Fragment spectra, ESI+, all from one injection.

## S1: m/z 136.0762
55.055 (17, C4H7+), 57.034 (14, C3H5O+), 65.043 (15), 68.050 (18, C4H6N+), 70.066 (17, C4H8N+), 82.065 (25, C5H8N+), 93.070 (35, C7H9+), 94.065 (27, C6H8N+), 95.060 (48), 96.045 (93, C5H6NO+), 96.081 (59), 97.065 (30, C6H9O+), 109.101 (22), 110.060 (73, C6H8NO+), 110.097 (42), 120.045 (17, C7H6NO+), 121.066 (23), 122.061 (27, C7H8NO+), 136.076 (100, precursor)
Annotation: The ion is C8H10NO+. Estimated probability 0.95. Retention time: 126 s.

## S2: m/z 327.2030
70.066 (61, C4H8N+), 71.069 (5), 72.081 (4, C4H10N+), 84.081 (3), 86.060 (5, C4H8NO+), 86.097 (12, C5H12N+), 112.076 (62, C6H10NO+), 115.087 (12, C5H11N2O+), 127.087 (4, C6H11N2O+), 140.071 (100, C7H10NO2+), 141.075 (5), 141.103 (4), 143.119 (4, C7H15N2O+), 155.082 (3), 169.097 (5, C8H13N2O2+), 169.134 (9, C9H17N2O+), 183.150 (11, C10H19N2O+), 186.124 (6, C8H16N3O2+), 197.129 (5, C10H17N2O2+), 211.144 (4), 225.161 (7, C12H21N2O2+), 253.155 (4, C13H21N2O3+)
Annotation: Ion C15H27N4O4+, likely [M+H]+ of C15H26N4O4; structure open. Likely class: Polypeptides. Estimated probability 0.99. Retention time: 128 s.

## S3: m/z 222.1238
70.066 (29, C4H8N+), 82.065 (7, C5H8N+), 84.081 (38, C5H10N+), 94.029 (10, C5H4NO+), 98.060 (7, C5H8NO+), 112.076 (8, C6H10NO+), 120.081 (21, C8H10N+), 126.056 (14, C6H8NO2+), 129.103 (100, C6H13N2O+), 150.091 (6, C9H12NO+), 155.082 (36, C7H11N2O2+), 162.092 (12, C10H12NO+), 163.087 (9, C9H11N2O+), 176.107 (6), 177.102 (21, C10H13N2O+), 179.118 (44, C10H15N2O+), 190.098 (8, C10H12N3O+), 190.123 (6), 204.138 (24), 205.098 (31, C11H13N2O2+), 205.134 (32), 222.124 (34, precursor)
Annotation: The ion is C11H16N3O2+. Estimated probability 0.98. Retention time: 128 s.

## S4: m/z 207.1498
70.066 (6, C4H8N+), 84.081 (2, C5H10N+), 94.065 (2), 110.060 (6, C6H8NO+), 119.085 (2), 120.081 (2, C8H10N+), 123.092 (3, C7H11N2+), 138.056 (2), 145.102 (2, C11H13+), 148.076 (3, C9H10NO+), 162.092 (5, C10H12NO+), 162.128 (3, C11H16N+), 163.087 (3, C9H11N2O+), 165.102 (4, C9H13N2O+), 175.087 (2), 178.123 (3, C11H16NO+), 179.118 (3, C10H15N2O+), 189.102 (5), 189.139 (5, C12H17N2+), 190.086 (4), 190.123 (47, C12H16NO+), 207.150 (100, precursor)
Annotation: The ion is C12H19N2O+. Estimated probability 0.99. Retention time: 129 s.

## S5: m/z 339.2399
70.066 (57, C4H8N+), 71.069 (4), 72.081 (12, C4H10N+), 84.081 (5, C5H10N+), 86.060 (2), 86.097 (9, C5H12N+), 115.087 (3), 127.087 (4), 129.103 (100, C6H13N2O+), 130.106 (4), 141.102 (3), 143.118 (5, C7H15N2O+), 165.102 (4, C9H13N2O+), 169.134 (2), 183.150 (56, C10H19N2O+), 184.153 (8), 193.098 (3), 211.145 (9, C11H19N2O2+), 242.187 (5, C12H24N3O2+), 252.171 (7, C13H22N3O2+), 268.167 (3), 269.168 (2)
Annotation: Ion C17H31N4O3+, likely [M+H]+ of C17H30N4O3; structure open. Estimated probability 0.95. Retention time: 130 s.

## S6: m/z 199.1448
57.070 (9, C4H9+), 69.070 (3), 70.066 (12, C4H8N+), 84.081 (9, C5H10N+), 85.065 (9, C5H9O+), 86.060 (7, C4H8NO+), 96.081 (7, C6H10N+), 97.076 (6, C5H9N2+), 98.060 (23, C5H8NO+), 98.097 (3), 111.056 (5, C5H7N2O+), 112.076 (4), 115.087 (100, C5H11N2O+), 123.081 (4, C8H11O+), 128.107 (5, C7H14NO+), 140.107 (4), 154.123 (6, C9H16NO+), 171.113 (14, C8H15N2O2+), 181.134 (11, C10H17N2O+), 182.118 (7, C10H16NO2+), 182.154 (3), 199.145 (11, precursor)
Annotation: The ion is C10H19N2O2+. Estimated probability 0.99. Retention time: 131 s.

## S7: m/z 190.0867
70.066 (1), 80.050 (1), 84.044 (1), 107.049 (2), 120.081 (100, C8H10N+), 121.077 (1), 121.085 (4), 126.100 (1), 127.075 (1), 134.097 (1), 137.060 (1), 145.076 (2), 155.071 (1), 162.092 (5, C10H12NO+), 163.087 (1), 172.113 (1), 173.071 (2)
Annotation: Best ion formula, uncertain: C11H12NO2+. Estimated probability 0.81. Retention time: 132 s.

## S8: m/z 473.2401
70.066 (100, C4H8N+), 72.081 (8, C4H10N+), 86.060 (19, C4H8NO+), 86.096 (20, C5H12N+), 98.060 (14, C5H8NO+), 115.087 (12, C5H11N2O+), 116.071 (24, C5H10NO2+), 126.055 (23, C6H8NO2+), 127.087 (10, C6H11N2O+), 129.102 (12, C6H13N2O+), 136.076 (47, C8H10NO+), 155.082 (9, C7H11N2O2+), 167.118 (8, C9H15N2O+), 171.077 (8, C7H11N2O3+), 181.098 (7, C9H13N2O2+), 195.113 (10, C10H15N2O2+), 233.129 (37, C13H17N2O2+), 245.096 (6, C18H13O+), 261.124 (25, C14H17N2O3+), 279.135 (11, C14H19N2O4+), 294.181 (7, C15H24N3O3+), 358.176 (8, C19H24N3O4+)
Annotation: Ion C24H33N4O6+, likely [M+H]+ of C24H32N4O6; structure open. Likely class: Polypeptides. Estimated probability 0.99. Retention time: 132 s.
Possible structures for C24H32N4O6 [M+H]+ (probability): O=C(O)C1CCCN1C(=O)C(Cc1ccc(O)cc1)NC(=O)C1CCCN1C(=O)C1CCCN1 (in silico), p=0.13; none of these, p=0.87

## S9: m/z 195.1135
70.065 (23, C4H8N+), 84.045 (45, C4H6NO+), 84.081 (63, C5H10N+), 89.060 (9), 94.029 (8, C5H4NO+), 108.045 (26, C6H6NO+), 110.060 (21, C6H8NO+), 114.055 (28, C5H8NO2+), 124.040 (8, C6H6NO2+), 136.076 (15, C8H10NO+), 138.056 (38, C7H8NO2+), 149.071 (83, C8H9N2O+), 150.092 (40, C9H12NO+), 153.102 (14, C8H13N2O+), 163.087 (12, C9H11N2O+), 164.070 (12, C9H10NO2+), 167.118 (34, C9H15N2O+), 177.102 (32, C10H13N2O+), 177.139 (12), 178.087 (53, C10H12NO2+), 178.122 (15), 195.113 (100, precursor)
Annotation: The ion is C10H15N2O2+. Estimated probability 0.92. Retention time: 133 s.

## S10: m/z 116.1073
55.055 (2, C4H7+), 57.034 (5, C3H5O+), 57.070 (18, C4H9+), 58.066 (1), 59.050 (1), 60.045 (2, C2H6NO+), 69.070 (3, C5H9+), 70.065 (3, C4H8N+), 71.086 (5, C5H11+), 72.081 (1, C4H10N+), 74.060 (33, C3H8NO+), 81.070 (20, C6H9+), 83.049 (1), 90.051 (1), 97.065 (5), 98.097 (2, C6H12N+), 100.076 (8, C5H10NO+), 116.107 (100, precursor)
Annotation: The ion is C6H14NO+. Estimated probability 1.00. Retention time: 134 s.

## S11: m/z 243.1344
70.066 (4, C4H8N+), 72.081 (10, C4H10N+), 84.045 (64, C4H6NO+), 85.048 (4), 86.060 (2), 86.097 (100, C5H12N+), 87.100 (10), 88.112 (2), 97.065 (2), 109.065 (3), 113.071 (2), 129.066 (8, C5H9N2O2+), 132.102 (60, C6H14NO2+), 133.106 (10), 140.107 (3), 141.066 (7), 145.134 (13), 169.087 (2), 185.165 (3), 197.129 (32, C10H17N2O2+), 198.132 (11), 227.118 (4)
Annotation: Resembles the [M+H]+ spectrum of Pyroglutamylvaline (CC(C)C(NC(=O)C1CCC(=O)N1)C(=O)O, m/z 229.1183); the precursor differs by +CH2. (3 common, 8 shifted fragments) That gives C11H18N2O4 ([M+H]+). The scaffold is a hypothesis. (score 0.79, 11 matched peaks). Retention time: 137 s.

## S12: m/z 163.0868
81.094 (1), 94.065 (1, C6H8N+), 105.034 (15, C7H5O+), 107.061 (1, C6H7N2+), 108.081 (1, C7H10N+), 110.854 (1), 117.070 (1), 118.065 (2, C8H8N+), 120.081 (2, C8H10N+), 135.092 (3, C8H11N2+), 136.076 (2, C8H10NO+), 163.087 (100, precursor)
Annotation: The ion is C9H11N2O+. Estimated probability 1.00. Retention time: 137 s.

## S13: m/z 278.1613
55.055 (5, C4H7+), 57.034 (10, C3H5O+), 59.050 (4), 69.070 (13, C5H9+), 70.066 (10), 79.055 (4), 97.065 (94, C6H9O+), 98.068 (4), 101.060 (12, C5H9O2+), 108.045 (6), 109.065 (6, C7H9O+), 111.044 (5, C6H7O2+), 115.076 (100, C6H11O2+), 116.079 (5), 120.081 (6), 123.081 (10, C8H11O+), 125.060 (23, C7H9O2+), 155.107 (5, C9H15O2+), 163.087 (4), 165.091 (9, C10H13O2+), 169.086 (8, C9H13O3+), 177.102 (8)
Annotation: Ion C12H24NO6+, likely [M+NH4]+ of C12H20O6; structure open. Estimated probability 0.90. Retention time: 138 s.

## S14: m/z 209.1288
70.065 (35, C4H8N+), 72.081 (40, C4H10N+), 86.097 (27, C5H12N+), 94.029 (76, C5H4NO+), 100.076 (30, C5H10NO+), 105.034 (45, C7H5O+), 109.065 (18, C7H9O+), 110.060 (13, C6H8NO+), 112.040 (39, C5H6NO2+), 118.087 (31, C5H12NO2+), 122.060 (17, C7H8NO+), 127.087 (18, C6H11N2O+), 138.055 (31, C7H8NO2+), 149.060 (100, C9H9O2+), 152.107 (20, C9H14NO+), 165.103 (16, C9H13N2O+), 166.087 (20, C9H12NO2+), 166.123 (22, C10H16NO+), 183.149 (16), 193.098 (28, C10H13N2O2+), 193.134 (48), 194.117 (32)
Annotation: Best ion formula, uncertain: C11H17N2O2+. Estimated probability 0.65. Retention time: 138 s.

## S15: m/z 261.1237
70.065 (7, C4H8N+), 86.060 (30, C4H8NO+), 97.065 (7, C6H9O+), 101.060 (12, C5H9O2+), 109.065 (15, C7H9O+), 109.101 (6, C8H13+), 111.045 (4, C6H7O2+), 114.055 (10, C5H8NO2+), 120.081 (100, C8H10N+), 123.081 (7, C8H11O+), 131.049 (7, C9H7O+), 137.096 (5, C9H13O+), 167.071 (4, C9H11O3+), 169.086 (35, C9H13O3+), 170.069 (5), 185.082 (6), 217.098 (9, C12H13N2O2+), 233.128 (4, C13H17N2O2+), 234.161 (6), 243.112 (4), 244.146 (6), 261.123 (34, precursor)
Annotation: The ion is C14H17N2O3+. Estimated probability 1.00. Retention time: 139 s.

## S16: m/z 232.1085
70.066 (5, C4H8N+), 82.065 (2, C5H8N+), 86.097 (8), 94.029 (21, C5H4NO+), 97.065 (4, C6H9O+), 101.060 (3, C5H9O2+), 109.077 (4, C6H9N2+), 111.092 (17, C6H11N2+), 123.081 (5, C8H11O+), 135.056 (3, C7H7N2O+), 136.077 (2, C8H10NO+), 137.072 (6, C7H9N2O+), 139.087 (36, C7H11N2O+), 173.071 (5, C10H9N2O+), 175.087 (14, C10H11N2O+), 179.107 (3), 204.114 (5, C11H14N3O+), 213.100 (2), 213.140 (3), 214.123 (3), 215.118 (7), 232.109 (100, precursor)
Annotation: Ion C12H14N3O2+, likely [M+H]+ of C12H13N3O2; structure open. Estimated probability 0.95. Retention time: 146 s.

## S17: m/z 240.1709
59.050 (8, C3H7O+), 70.066 (100, C4H8N+), 72.081 (20, C4H10N+), 86.097 (41, C5H12N+), 98.060 (6, C5H8NO+), 99.092 (13, C5H11N2+), 101.060 (7, C5H9O2+), 105.034 (16, C7H5O+), 123.081 (6, C8H11O+), 127.087 (53, C6H11N2O+), 141.102 (8, C7H13N2O+), 142.086 (5, C7H12NO2+), 143.118 (56, C7H15N2O+), 149.060 (5), 155.082 (13, C7H11N2O2+), 156.114 (7, C7H14N3O+), 163.076 (8), 171.113 (7, C8H15N2O2+), 183.150 (13, C10H19N2O+), 221.130 (6), 223.145 (6, C12H19N2O2+), 240.173 (8, precursor)
Annotation: The ion is C12H22N3O2+. Estimated probability 0.98. Retention time: 148 s.

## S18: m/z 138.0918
55.055 (70, C4H7+), 67.055 (42, C5H7+), 68.050 (24, C4H6N+), 69.034 (27, C4H5O+), 70.065 (38, C4H8N+), 70.924 (16), 81.070 (44, C6H9+), 83.086 (35, C6H11+), 94.066 (25, C6H8N+), 95.086 (82, C7H11+), 96.081 (100, C6H10N+), 97.065 (48, C6H9O+), 98.060 (42, C5H8NO+), 98.097 (32), 99.055 (76), 111.968 (34), 112.076 (26, C6H10NO+), 112.113 (32), 122.060 (50, C7H8NO+)
Annotation: The ion is C8H12NO+. Estimated probability 0.96. Retention time: 150 s.

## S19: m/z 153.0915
59.073 (7), 69.045 (36), 79.054 (6, C6H7+), 82.065 (47), 83.049 (6, C5H7O+), 93.070 (70, C7H9+), 95.049 (10, C6H7O+), 97.040 (11), 107.086 (10, C8H11+), 108.045 (18), 108.081 (23), 110.060 (9), 110.097 (9), 111.055 (7), 111.081 (100, C7H11O+), 124.064 (23), 124.076 (9), 125.097 (10, C8H13O+), 125.107 (8), 130.017 (23), 135.081 (12, C9H11O+), 136.076 (8)
Annotation: The ion is C9H13O2+. Estimated probability 1.00. Retention time: 151 s.

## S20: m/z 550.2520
60.045 (9, C2H6NO+), 70.066 (5, C4H8N+), 86.060 (2), 86.097 (4, C5H12N+), 119.050 (2), 136.076 (100, C8H10NO+), 137.080 (5), 160.076 (1), 177.103 (5, C10H13N2O+), 188.072 (3), 197.129 (6, C10H17N2O2+), 205.098 (6, C11H13N2O2+), 222.076 (3), 223.108 (34, C11H15N2O3+), 224.111 (2), 225.124 (7, C11H17N2O3+), 239.103 (11, C11H15N2O4+), 251.102 (4), 294.145 (2), 312.156 (4), 429.214 (1)
Annotation: Ion C25H36N5O9+, likely [M+H]+ of C25H35N5O9; structure open. Estimated probability 0.97. Retention time: 155 s.
Possible structures for C25H35N5O9 [M+H]+ (probability): CC(C)CC(NC(=O)C1CCC(=O)N1)C(=O)NC(CO)C(=O)NC(Cc1ccc(O)cc1)C(=O)NCC(=O)O (in silico), p=0.12; CCC(C)C(NC(=O)C1CCC(=O)N1)C(=O)NC(CO)C(=O)NC(Cc1ccc(O)cc1)C(=O)NCC(=O)O (in silico), p=0.04; none of these, p=0.84

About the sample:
Species: Homo sapiens
MS platform: Q Exactive
This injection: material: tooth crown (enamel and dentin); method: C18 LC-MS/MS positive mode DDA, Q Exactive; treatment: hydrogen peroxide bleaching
Title: phase 3 300 human teeth samples
Keywords: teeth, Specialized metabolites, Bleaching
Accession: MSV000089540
